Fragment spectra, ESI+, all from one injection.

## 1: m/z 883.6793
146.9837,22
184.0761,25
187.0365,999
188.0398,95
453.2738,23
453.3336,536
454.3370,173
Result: The ion is C56H92NaO6+. This ion alone may not settle the call. (p = 0.96). RT = 379 s.
Fragment ions: m/z 187.0365 C9H8NaO3+

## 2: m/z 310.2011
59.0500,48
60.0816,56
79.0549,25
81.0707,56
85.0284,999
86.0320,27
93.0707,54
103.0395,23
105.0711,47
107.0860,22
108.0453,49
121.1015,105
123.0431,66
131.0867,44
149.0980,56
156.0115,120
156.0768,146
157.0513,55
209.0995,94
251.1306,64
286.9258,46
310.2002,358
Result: The ion is C17H28NO4+. Class: Fatty Acyls. (p = 0.94). RT = 176 s.
Fragment ions: m/z 59.0500 C3H7O+; m/z 60.0816 C3H10N+; m/z 81.0707 C6H9+; m/z 85.0284 C4H5O2+; m/z 93.0707 C7H9+; m/z 121.1015 C9H13+; m/z 123.0431 C7H7O2+; m/z 310.2002 precursor

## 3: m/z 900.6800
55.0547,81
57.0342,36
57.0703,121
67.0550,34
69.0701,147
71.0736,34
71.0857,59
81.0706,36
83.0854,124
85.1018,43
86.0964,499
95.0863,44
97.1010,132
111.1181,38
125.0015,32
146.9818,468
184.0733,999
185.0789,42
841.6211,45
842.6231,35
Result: The ion is C52H96NNaO7P+. Class: Glycerophospholipids. This ion alone may not settle the call. (p = 0.93). RT = 342 s.
Fragment ions: m/z 55.0547 C4H7+; m/z 57.0703 C4H9+; m/z 69.0701 C5H9+; m/z 71.0857 C5H11+; m/z 83.0854 C6H11+; m/z 85.1018 C6H13+; m/z 86.0964 C5H12N+; m/z 95.0863 C7H11+; m/z 97.1010 C7H13+; m/z 146.9818 C2H5NaO4P+

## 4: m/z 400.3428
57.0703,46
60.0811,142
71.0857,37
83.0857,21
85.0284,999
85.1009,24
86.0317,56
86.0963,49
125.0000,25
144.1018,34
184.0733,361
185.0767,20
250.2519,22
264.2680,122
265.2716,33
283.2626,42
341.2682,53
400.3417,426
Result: acylcarnitine; CAR 16:0; C23H45NO4; [M+H]+. RT = 306 s.
Fragment ions: m/z 57.0703 C4H9+; m/z 60.0811 C3H10N+; m/z 85.0284 C4H5O2+; m/z 86.0963 C5H12N+; m/z 264.2680 C18H34N+; m/z 283.2626 C18H35O2+; m/z 341.2682 C20H37O4+; m/z 400.3417 precursor

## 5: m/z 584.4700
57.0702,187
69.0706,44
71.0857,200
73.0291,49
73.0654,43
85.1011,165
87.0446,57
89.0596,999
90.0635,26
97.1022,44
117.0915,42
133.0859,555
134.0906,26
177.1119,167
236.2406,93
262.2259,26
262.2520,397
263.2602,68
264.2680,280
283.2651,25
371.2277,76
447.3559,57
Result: The ion is C30H66NO9+. Class: Organooxygen compounds. (p = 1.00). RT = 337 s.
Fragment ions: m/z 57.0702 C4H9+; m/z 69.0706 C5H9+; m/z 71.0857 C5H11+; m/z 73.0291 C3H5O2+; m/z 73.0654 C4H9O+; m/z 85.1011 C6H13+; m/z 87.0446 C4H7O2+; m/z 89.0596 C4H9O2+; m/z 117.0915 C6H13O2+; m/z 133.0859 C6H13O3+; m/z 177.1119 C8H17O4+; m/z 262.2520 C18H32N+; m/z 264.2680 C18H34N+; m/z 371.2277 C16H35O9+

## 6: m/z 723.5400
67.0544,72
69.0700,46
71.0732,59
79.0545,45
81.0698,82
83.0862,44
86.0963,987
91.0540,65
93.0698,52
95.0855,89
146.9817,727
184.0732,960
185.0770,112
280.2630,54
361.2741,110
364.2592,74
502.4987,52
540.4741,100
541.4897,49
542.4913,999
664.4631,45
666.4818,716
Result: The ion is C39H77N2NaO6P+. Class: Sphingolipids. (p = 0.95). RT = 334 s.
Fragment ions: m/z 67.0544 C5H7+; m/z 69.0700 C5H9+; m/z 79.0545 C6H7+; m/z 81.0698 C6H9+; m/z 83.0862 C6H11+; m/z 86.0963 C5H12N+; m/z 91.0540 C7H7+; m/z 93.0698 C7H9+; m/z 95.0855 C7H11+; m/z 146.9817 C2H5NaO4P+; m/z 280.2630 C18H34NO+; m/z 502.4987 C34H64NO+; m/z 666.4818 C36H70NNaO6P+

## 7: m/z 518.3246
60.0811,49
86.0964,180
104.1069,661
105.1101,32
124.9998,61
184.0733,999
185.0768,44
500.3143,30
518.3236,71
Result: lysophosphatidylcholine; LPC 18:3; C26H48NO7P; [M+H]+. RT = 293 s.
Fragment ions: m/z 60.0811 C3H10N+; m/z 86.0964 C5H12N+; m/z 104.1069 C5H14NO+; m/z 124.9998 C2H6O4P+; m/z 184.0733 C5H15NO4P+; m/z 518.3236 precursor

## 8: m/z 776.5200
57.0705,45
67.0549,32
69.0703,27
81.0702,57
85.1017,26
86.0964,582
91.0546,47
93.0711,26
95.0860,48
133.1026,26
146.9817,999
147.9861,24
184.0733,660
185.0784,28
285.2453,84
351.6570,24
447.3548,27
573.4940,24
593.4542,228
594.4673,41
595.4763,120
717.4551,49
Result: C42H76NNaO8P+; most likely C42H76NO8P as [M+Na]+. No structure assigned. Class: Glycerophospholipids. (p = 0.96). RT = 430 s.
Fragment ions: m/z 57.0705 C4H9+; m/z 81.0702 C6H9+; m/z 86.0964 C5H12N+; m/z 91.0546 C7H7+; m/z 95.0860 C7H11+; m/z 146.9817 C2H5NaO4P+

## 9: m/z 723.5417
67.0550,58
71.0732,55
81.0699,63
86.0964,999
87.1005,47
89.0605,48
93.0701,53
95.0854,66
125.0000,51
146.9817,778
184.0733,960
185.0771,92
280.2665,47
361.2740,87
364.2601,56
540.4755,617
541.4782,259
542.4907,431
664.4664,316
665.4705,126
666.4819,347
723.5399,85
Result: The ion is C39H77N2NaO6P+. Class: Sphingolipids. (p = 0.99). RT = 314 s.
Fragment ions: m/z 67.0550 C5H7+; m/z 81.0699 C6H9+; m/z 86.0964 C5H12N+; m/z 93.0701 C7H9+; m/z 95.0854 C7H11+; m/z 146.9817 C2H5NaO4P+; m/z 664.4664 C36H68NNaO6P+; m/z 666.4819 C36H70NNaO6P+; m/z 723.5399 precursor

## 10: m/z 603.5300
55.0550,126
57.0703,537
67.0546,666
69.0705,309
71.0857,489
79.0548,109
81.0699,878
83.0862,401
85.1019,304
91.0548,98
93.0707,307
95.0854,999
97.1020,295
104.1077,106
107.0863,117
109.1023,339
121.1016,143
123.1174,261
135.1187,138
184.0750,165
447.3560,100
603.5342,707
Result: C39H71O4+; most likely C39H72O5 as [M+H-H2O]+. No structure assigned. Class: Glycerolipids. (p = 0.92). RT = 291 s.
Fragment ions: m/z 55.0550 C4H7+; m/z 57.0703 C4H9+; m/z 67.0546 C5H7+; m/z 69.0705 C5H9+; m/z 71.0857 C5H11+; m/z 79.0548 C6H7+; m/z 81.0699 C6H9+; m/z 83.0862 C6H11+; m/z 85.1019 C6H13+; m/z 91.0548 C7H7+; m/z 93.0707 C7H9+; m/z 95.0854 C7H11+; m/z 97.1020 C7H13+; m/z 107.0863 C8H11+; m/z 121.1016 C9H13+; m/z 123.1174 C9H15+; m/z 603.5342 precursor

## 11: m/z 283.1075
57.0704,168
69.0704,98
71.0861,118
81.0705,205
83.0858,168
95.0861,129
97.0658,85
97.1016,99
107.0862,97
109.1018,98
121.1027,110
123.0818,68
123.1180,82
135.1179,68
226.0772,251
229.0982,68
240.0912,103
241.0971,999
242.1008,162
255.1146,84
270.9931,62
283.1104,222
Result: The ion is C16H15N2O3+. This ion alone may not settle the call. (p = 0.93). RT = 176 s.
Fragment ions: m/z 57.0704 C4H9+; m/z 69.0704 C5H9+; m/z 81.0705 C6H9+; m/z 107.0862 C8H11+; m/z 229.0982 C13H13N2O2+; m/z 241.0971 C14H13N2O2+; m/z 283.1104 precursor

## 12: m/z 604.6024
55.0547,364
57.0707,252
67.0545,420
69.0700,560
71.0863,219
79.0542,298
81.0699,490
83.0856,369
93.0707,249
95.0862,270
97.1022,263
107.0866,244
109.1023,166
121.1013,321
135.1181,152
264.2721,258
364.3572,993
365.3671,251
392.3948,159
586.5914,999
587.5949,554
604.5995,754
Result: Precursor ion composition C40H78NO2+; no structure assigned. RT = 456 s.
Fragment ions: m/z 55.0547 C4H7+; m/z 57.0707 C4H9+; m/z 67.0545 C5H7+; m/z 69.0700 C5H9+; m/z 71.0863 C5H11+; m/z 79.0542 C6H7+; m/z 81.0699 C6H9+; m/z 83.0856 C6H11+; m/z 93.0707 C7H9+; m/z 95.0862 C7H11+; m/z 121.1013 C9H13+; m/z 364.3572 C24H46NO+; m/z 586.5914 C40H76NO+; m/z 604.5995 precursor

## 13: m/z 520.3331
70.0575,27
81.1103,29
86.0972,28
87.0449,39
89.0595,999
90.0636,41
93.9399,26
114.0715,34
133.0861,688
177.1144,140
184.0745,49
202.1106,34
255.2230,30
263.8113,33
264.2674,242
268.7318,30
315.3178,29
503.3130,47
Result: The ion is C22H50NO12+. Class: Organooxygen compounds. (p = 0.98). RT = 140 s.
Fragment ions: m/z 89.0595 C4H9O2+; m/z 133.0861 C6H13O3+; m/z 177.1144 C11H15NO+•; m/z 184.0745 C12H10NO+; m/z 264.2674 C18H34N+

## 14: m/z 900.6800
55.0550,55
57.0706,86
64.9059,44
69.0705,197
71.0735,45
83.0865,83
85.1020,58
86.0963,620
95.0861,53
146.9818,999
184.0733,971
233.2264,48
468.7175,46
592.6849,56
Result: The ion is C52H96NNaO7P+. Class: Glycerophospholipids. This ion alone may not settle the call. (p = 0.95). RT = 386 s.
Fragment ions: m/z 55.0550 C4H7+; m/z 57.0706 C4H9+; m/z 69.0705 C5H9+; m/z 85.1020 C6H13+; m/z 86.0963 C5H12N+; m/z 95.0861 C7H11+; m/z 146.9818 C2H5NaO4P+; m/z 233.2264 C17H29+

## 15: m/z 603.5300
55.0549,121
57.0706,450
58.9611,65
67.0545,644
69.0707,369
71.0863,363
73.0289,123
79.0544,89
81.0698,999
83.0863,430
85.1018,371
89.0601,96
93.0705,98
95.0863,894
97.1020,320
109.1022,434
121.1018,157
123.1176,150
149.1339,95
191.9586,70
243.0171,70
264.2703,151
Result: C39H71O4+; most likely C39H72O5 as [M+H-H2O]+. No structure assigned. Class: Glycerolipids. (p = 0.92). RT = 255 s.
Fragment ions: m/z 55.0549 C4H7+; m/z 57.0706 C4H9+; m/z 67.0545 C5H7+; m/z 69.0707 C5H9+; m/z 71.0863 C5H11+; m/z 73.0289 C3H5O2+; m/z 79.0544 C6H7+; m/z 81.0698 C6H9+; m/z 83.0863 C6H11+; m/z 85.1018 C6H13+; m/z 93.0705 C7H9+; m/z 95.0863 C7H11+; m/z 97.1020 C7H13+; m/z 121.1018 C9H13+; m/z 123.1176 C9H15+

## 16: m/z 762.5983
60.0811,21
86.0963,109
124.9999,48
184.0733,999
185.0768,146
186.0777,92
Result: phosphatidylcholine; PC 34:0; C42H84NO8P; [M+H]+. RT = 348 s.
Fragment ions: m/z 86.0963 C5H12N+; m/z 124.9999 C2H6O4P+; m/z 184.0733 C5H15NO4P+

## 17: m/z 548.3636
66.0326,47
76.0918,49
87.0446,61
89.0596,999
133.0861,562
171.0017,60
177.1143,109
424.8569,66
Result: C24H54NO12+; most likely C24H50O12 as [M+NH4]+. No structure assigned. Class: Organooxygen compounds. (p = 0.93). RT = 162 s.
Fragment ions: m/z 87.0446 C4H7O2+; m/z 89.0596 C4H9O2+; m/z 133.0861 C6H13O3+; m/z 177.1143 C11H15NO+•
Chance of each structure for C24H50O12 [M+NH4]+: CCOCCOCCOCCOCCOCCOCCOCCOCCOCCOCCOCCO (in silico), p=0.13; something else, p=0.87

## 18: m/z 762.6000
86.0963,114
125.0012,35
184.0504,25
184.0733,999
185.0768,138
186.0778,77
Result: Fragments are those of a phosphatidylcholine. Mass fits PC 34:0, C42H84NO8P, as [M+H]+. RT = 425 s.
Fragment ions: m/z 86.0963 C5H12N+; m/z 184.0733 C5H15NO4P+

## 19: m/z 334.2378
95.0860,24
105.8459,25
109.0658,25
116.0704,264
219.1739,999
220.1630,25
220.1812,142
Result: C20H32NO3+; most likely C20H31NO3 as [M+H]+. No structure assigned. Class: Carboxylic acids and derivatives. (p = 0.99). RT = 214 s.
Fragment ions: m/z 116.0704 C5H10NO2+; m/z 219.1739 C15H23O+; m/z 220.1812 C15H24O+•
Chance of each structure for C20H31NO3 [M+H]+: CC(C)(C)c1cc(CN2CCCC2C(=O)O)cc(C(C)(C)C)c1O (in silico), p=0.22; something else, p=0.78

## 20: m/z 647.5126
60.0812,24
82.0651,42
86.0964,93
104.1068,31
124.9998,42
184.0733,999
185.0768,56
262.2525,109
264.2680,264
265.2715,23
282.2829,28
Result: sphingomyelin; SM 30:1;O2; C35H71N2O6P; [M+H]+. RT = 299 s.
Fragment ions: m/z 82.0651 C5H8N+; m/z 86.0964 C5H12N+; m/z 124.9998 C2H6O4P+; m/z 184.0733 C5H15NO4P+; m/z 262.2525 C18H32N+; m/z 264.2680 C18H34N+

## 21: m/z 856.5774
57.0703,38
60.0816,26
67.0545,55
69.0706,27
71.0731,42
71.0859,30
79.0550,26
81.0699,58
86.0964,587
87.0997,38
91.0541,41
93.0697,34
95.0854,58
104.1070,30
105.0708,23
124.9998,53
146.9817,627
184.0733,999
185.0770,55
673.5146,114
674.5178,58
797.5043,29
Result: The ion is C48H84NNaO8P+. Class: Glycerophospholipids. (p = 0.92). RT = 461 s.
Fragment ions: m/z 67.0545 C5H7+; m/z 81.0699 C6H9+; m/z 86.0964 C5H12N+; m/z 91.0541 C7H7+; m/z 95.0854 C7H11+; m/z 146.9817 C2H5NaO4P+

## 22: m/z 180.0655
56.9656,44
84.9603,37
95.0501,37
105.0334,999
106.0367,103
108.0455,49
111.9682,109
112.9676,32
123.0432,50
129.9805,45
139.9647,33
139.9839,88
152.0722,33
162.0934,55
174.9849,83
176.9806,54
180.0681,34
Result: The ion is C9H10NO3+. Class: Benzene and substituted derivatives. (p = 1.00). RT = 78 s.
Fragment ions: m/z 105.0334 C7H5O+; m/z 123.0432 C7H7O2+

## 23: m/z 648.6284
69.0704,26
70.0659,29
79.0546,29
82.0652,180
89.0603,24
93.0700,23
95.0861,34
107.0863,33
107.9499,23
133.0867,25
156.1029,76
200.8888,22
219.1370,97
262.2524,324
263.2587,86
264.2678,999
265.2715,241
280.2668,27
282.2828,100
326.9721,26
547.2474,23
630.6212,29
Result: C42H82NO3+; most likely C42H81NO3 as [M+H]+. No structure assigned. Class: Sphingolipids. (p = 0.96). RT = 226 s.
Fragment ions: m/z 82.0652 C5H8N+; m/z 219.1370 C14H19O2+; m/z 262.2524 C18H32N+; m/z 264.2678 C18H34N+

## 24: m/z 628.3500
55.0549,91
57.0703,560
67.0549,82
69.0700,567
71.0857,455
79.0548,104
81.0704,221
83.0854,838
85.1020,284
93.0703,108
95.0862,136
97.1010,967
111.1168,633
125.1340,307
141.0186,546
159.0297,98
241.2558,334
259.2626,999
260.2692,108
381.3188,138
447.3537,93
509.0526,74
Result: C28H54NO14+; most likely C28H50O14 as [M+NH4]+. No structure assigned. Class: Fatty Acyls. (p = 0.97). RT = 240 s.
Fragment ions: m/z 55.0549 C4H7+; m/z 57.0703 C4H9+; m/z 67.0549 C5H7+; m/z 69.0700 C5H9+; m/z 71.0857 C5H11+; m/z 79.0548 C6H7+; m/z 81.0704 C6H9+; m/z 83.0854 C6H11+; m/z 85.1020 C6H13+; m/z 93.0703 C7H9+; m/z 95.0862 C7H11+; m/z 97.1010 C7H13+; m/z 111.1168 C8H15+; m/z 141.0186 C6H5O4+; m/z 159.0297 C6H7O5+; m/z 259.2626 C16H35O2+

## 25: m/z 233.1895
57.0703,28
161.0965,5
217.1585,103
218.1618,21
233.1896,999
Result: The ion is C16H25O+. (p = 0.92). RT = 322 s.
Fragment ions: m/z 57.0703 C4H9+; m/z 161.0965 C11H13O+; m/z 217.1585 C15H21O+; m/z 233.1896 precursor

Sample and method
Organism: Homo sapiens
Acquired on: Q Exactive
Preparation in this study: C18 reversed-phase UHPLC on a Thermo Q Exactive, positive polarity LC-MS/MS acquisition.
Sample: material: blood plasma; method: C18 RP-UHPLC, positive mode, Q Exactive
Dataset: ONR HumanStudy
